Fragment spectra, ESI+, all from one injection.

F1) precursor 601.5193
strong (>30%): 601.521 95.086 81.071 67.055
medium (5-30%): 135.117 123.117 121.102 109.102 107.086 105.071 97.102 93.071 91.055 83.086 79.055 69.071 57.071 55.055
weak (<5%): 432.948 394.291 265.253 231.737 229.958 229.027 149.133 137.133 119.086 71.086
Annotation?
Fragment formulas: 95.086 C7H11+, 93.071 C7H9+, 83.086 C6H11+, 81.071 C6H9+, 69.071 C5H9+, 67.055 C5H7+. The ion is C39H69O4+. Class: Glycerolipids. (p = 0.99). Eluted at 279 s.

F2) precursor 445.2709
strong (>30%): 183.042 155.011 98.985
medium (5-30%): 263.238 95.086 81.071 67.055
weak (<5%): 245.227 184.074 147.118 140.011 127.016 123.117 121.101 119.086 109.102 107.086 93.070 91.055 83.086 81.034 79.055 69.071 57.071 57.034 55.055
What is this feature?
The ion is C23H42O6P+. Another ion of the same compound would help confirm this. (p = 0.90). Eluted at 202 s.

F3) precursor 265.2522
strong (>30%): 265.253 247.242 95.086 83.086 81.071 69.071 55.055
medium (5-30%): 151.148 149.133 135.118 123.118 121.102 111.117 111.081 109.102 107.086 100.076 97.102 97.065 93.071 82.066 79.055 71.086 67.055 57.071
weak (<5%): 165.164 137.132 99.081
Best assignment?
Assigned ions: 95.086 C7H11+, 83.086 C6H11+, 81.071 C6H9+, 69.071 C5H9+. The ion is C18H33O+. Class: Fatty Acyls. (p = 1.00). Eluted at 203 s.

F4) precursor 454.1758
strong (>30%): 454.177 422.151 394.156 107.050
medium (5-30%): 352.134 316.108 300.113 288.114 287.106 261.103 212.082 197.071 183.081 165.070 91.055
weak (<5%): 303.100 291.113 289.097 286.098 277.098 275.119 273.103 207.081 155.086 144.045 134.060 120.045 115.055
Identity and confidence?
Peaks explained: 422.151 C26H20N3O3+, 394.156 C25H20N3O2+, 261.103 C17H13N2O+, 107.050 C7H7O+. The ion is C27H24N3O4+. Possibly formed in the source. (p = 0.91). Eluted at 165 s.

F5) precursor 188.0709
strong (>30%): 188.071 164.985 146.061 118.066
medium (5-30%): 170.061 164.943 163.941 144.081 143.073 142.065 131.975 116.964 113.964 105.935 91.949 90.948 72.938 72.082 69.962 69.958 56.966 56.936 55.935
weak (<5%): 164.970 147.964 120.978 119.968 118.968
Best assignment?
Fragment formulas: 170.061 C11H8NO+, 146.061 C9H8NO+, 144.081 C10H10N+, 118.066 C8H8N+. The ion is C11H10NO2+. (p = 1.00). Eluted at 117 s.

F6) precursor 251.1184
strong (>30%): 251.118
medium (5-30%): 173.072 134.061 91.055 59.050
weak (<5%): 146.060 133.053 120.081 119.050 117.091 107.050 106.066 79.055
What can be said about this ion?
Main product ions: 173.072 C10H9N2O+, 134.061 C8H8NO+, 91.055 C7H7+. Tentative composition C16H15N2O+. Class: Azoles. (p = 0.85). Eluted at 141 s.

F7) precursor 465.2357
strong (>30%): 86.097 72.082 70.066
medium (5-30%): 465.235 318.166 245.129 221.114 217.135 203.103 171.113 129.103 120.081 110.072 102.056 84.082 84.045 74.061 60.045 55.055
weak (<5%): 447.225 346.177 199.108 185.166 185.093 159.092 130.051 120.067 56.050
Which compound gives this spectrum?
Assigned ions: 129.103 C6H13N2O+, 120.081 C8H10N+, 86.097 C5H12N+, 84.082 C5H10N+, 72.082 C4H10N+, 70.066 C4H8N+. Likely formula C22H32N4O7 ([M+H]+, ion C22H33N4O7+). Class: Polypeptides. (p = 0.98). Eluted at 131 s.
Ranked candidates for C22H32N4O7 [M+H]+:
CC(O)C(NC(=O)C(NC(=O)C1CCCN1C(=O)C(N)Cc1ccccc1)C(C)O)C(=O)O (in silico), p=0.20
something else, p=0.80

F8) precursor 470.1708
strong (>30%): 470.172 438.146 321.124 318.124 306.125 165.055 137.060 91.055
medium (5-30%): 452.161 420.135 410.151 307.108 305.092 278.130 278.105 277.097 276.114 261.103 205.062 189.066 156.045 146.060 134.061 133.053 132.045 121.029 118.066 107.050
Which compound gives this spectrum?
Main product ions: 438.146 C26H20N3O4+, 318.124 C19H16N3O2+, 306.125 C18H16N3O2+, 165.055 C9H9O3+, 137.060 C8H9O2+, 91.055 C7H7+. The ion is C27H24N3O5+. (p = 0.95). Eluted at 161 s.
Ranked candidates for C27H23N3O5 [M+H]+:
COC(c1ccc(O)cc1)C1(O)N=C2C(Cc3ccccc3)=NC(c3ccc(O)cc3)=CN2C1=O (in silico), p=0.15
COOC1(Cc2ccc(O)cc2)N=C2C(Cc3ccccc3)=NC(c3ccc(O)cc3)=CN2C1=O, p=0.03
something else, p=0.82

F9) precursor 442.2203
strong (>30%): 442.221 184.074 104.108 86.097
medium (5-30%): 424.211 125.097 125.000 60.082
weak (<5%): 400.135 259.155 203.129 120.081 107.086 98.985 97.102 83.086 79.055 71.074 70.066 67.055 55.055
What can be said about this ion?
Likely formula C18H36NO9P ([M+H]+, ion C18H37NO9P+). Class: Glycerophospholipids. (p = 0.91). Eluted at 143 s.

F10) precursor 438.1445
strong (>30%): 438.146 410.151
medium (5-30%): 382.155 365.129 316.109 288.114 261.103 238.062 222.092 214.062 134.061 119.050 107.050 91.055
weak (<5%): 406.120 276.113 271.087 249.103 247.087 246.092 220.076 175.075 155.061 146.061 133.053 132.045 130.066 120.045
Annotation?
Likely formula C26H19N3O4 ([M+H]+, ion C26H20N3O4+). (p = 0.90). Eluted at 164 s.
Ranked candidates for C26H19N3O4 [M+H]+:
O=C1C(=Cc2ccc(O)cc2)N=C2C(Cc3cccc(O)c3)=NC(c3ccc(O)cc3)=CN12 (in silico), p=0.06
O=C1C(=Cc2ccc(O)c(O)c2)N=C2C(Cc3ccccc3)=NC(c3ccc(O)cc3)=CN12 (in silico), p=0.06
something else, p=0.88

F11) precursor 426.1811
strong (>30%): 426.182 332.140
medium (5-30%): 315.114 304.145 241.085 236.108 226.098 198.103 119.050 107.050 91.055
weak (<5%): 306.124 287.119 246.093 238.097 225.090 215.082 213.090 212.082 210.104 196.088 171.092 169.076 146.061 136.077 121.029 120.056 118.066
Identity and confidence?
Fragments: 332.140 C20H18N3O2+, 198.103 C12H12N3+, 107.050 C7H7O+. Likely formula C26H23N3O3 ([M+H]+, ion C26H24N3O3+). (p = 0.96). Eluted at 154 s.
Ranked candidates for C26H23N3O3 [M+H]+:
Oc1ccc(Cc2nc3n(c2O)CC(c2ccc(O)cc2)N=C3Cc2ccccc2)cc1, p=0.47
something else, p=0.53

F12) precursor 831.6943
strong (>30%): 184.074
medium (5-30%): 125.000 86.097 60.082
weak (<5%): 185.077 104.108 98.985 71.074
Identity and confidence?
The ion is C47H96N2O7P+. Another ion of the same compound would help confirm this. (p = 0.92). Eluted at 214 s.

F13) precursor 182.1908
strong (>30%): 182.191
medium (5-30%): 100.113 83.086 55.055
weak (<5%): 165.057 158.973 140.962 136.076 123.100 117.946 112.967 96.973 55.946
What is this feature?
Peaks explained: 100.113 C6H14N+, 83.086 C6H11+, 55.055 C4H7+. The ion is C12H24N+. Class: Organonitrogen compounds. (p = 1.00). Eluted at 143 s.

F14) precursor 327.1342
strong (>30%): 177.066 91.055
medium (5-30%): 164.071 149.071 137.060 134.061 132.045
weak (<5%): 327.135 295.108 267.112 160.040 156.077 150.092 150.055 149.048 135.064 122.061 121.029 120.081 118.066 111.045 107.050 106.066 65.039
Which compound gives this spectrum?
Main product ions: 177.066 C9H9N2O2+, 137.060 C8H9O2+, 134.061 C8H8NO+, 91.055 C7H7+. The ion is C18H19N2O4+. (p = 0.90). Eluted at 148 s.

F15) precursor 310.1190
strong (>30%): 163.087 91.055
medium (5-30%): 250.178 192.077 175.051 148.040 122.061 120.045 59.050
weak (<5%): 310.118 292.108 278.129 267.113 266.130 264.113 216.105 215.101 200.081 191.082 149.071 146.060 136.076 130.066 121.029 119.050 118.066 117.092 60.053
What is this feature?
Main product ions: 192.077 C9H10N3O2+, 163.087 C9H11N2O+, 91.055 C7H7+, 59.050 C3H7O+. Tentative composition C17H16N3O3+. (p = 0.70). Eluted at 148 s.

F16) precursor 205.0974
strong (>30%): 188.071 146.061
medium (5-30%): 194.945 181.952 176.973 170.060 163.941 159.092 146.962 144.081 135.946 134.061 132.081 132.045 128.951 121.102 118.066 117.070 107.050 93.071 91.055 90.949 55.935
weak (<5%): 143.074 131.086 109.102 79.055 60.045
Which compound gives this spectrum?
Main product ions: 188.071 C11H10NO2+, 146.061 C9H8NO+. Likely formula C11H12N2O2 ([M+H]+, ion C11H13N2O2+). (p = 0.95). Eluted at 112 s.
Ranked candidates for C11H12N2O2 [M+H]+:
Tryptophan, NC(Cc1c[nH]c2ccccc12)C(=O)O, p=0.28
2-(1H-indol-3-ylmethylamino)acetic acid, O=C(O)CNCc1c[nH]c2ccccc12, p=0.16
something else, p=0.56

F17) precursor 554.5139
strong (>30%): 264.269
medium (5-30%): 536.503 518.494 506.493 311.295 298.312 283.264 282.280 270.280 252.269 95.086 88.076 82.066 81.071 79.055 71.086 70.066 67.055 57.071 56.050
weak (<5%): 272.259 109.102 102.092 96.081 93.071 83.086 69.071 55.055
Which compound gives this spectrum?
Main product ions: 311.295 C20H39O2+, 264.269 C18H34N+, 82.066 C5H8N+. Likely formula C34H67NO4 ([M+H]+, ion C34H68NO4+). Class: Sphingolipids. (p = 0.97). Eluted at 236 s.

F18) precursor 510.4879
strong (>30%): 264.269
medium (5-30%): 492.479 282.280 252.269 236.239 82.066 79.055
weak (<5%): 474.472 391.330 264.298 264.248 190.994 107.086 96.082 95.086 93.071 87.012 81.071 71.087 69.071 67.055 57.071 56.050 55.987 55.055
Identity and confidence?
Fragment formulas: 264.269 C18H34N+, 82.066 C5H8N+. Cer 18:1;O2/14:0, C32H63NO3, [M+H]+; ceramide by its class-specific fragments. Double-bond positions are not determined. Eluted at 233 s.

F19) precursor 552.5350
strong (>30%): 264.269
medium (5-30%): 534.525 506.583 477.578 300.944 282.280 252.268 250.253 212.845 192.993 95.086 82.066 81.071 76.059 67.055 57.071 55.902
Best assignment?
Main product ions: 264.269 C18H34N+, 250.253 C17H32N+, 82.066 C5H8N+, 57.071 C4H9+. Lipid: Cer 18:1;O2/17:0 (C35H69NO3, [M+H]+). Eluted at 255 s.

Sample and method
Sample origin: Mus musculus
Mass spectrometer: Q Exactive Plus
Study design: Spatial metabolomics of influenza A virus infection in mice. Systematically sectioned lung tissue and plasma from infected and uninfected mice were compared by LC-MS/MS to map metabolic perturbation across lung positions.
Sample: health: healthy; material: lung tissue; method: C8 reverse phase, positive polarity, ddMS2, Q Exactive Plus; extract: methanol-water then dichloromethane-methanol; latitude and longitude as deposited: 35.19 N, 97.44 W; treatment: uninfected control
Study: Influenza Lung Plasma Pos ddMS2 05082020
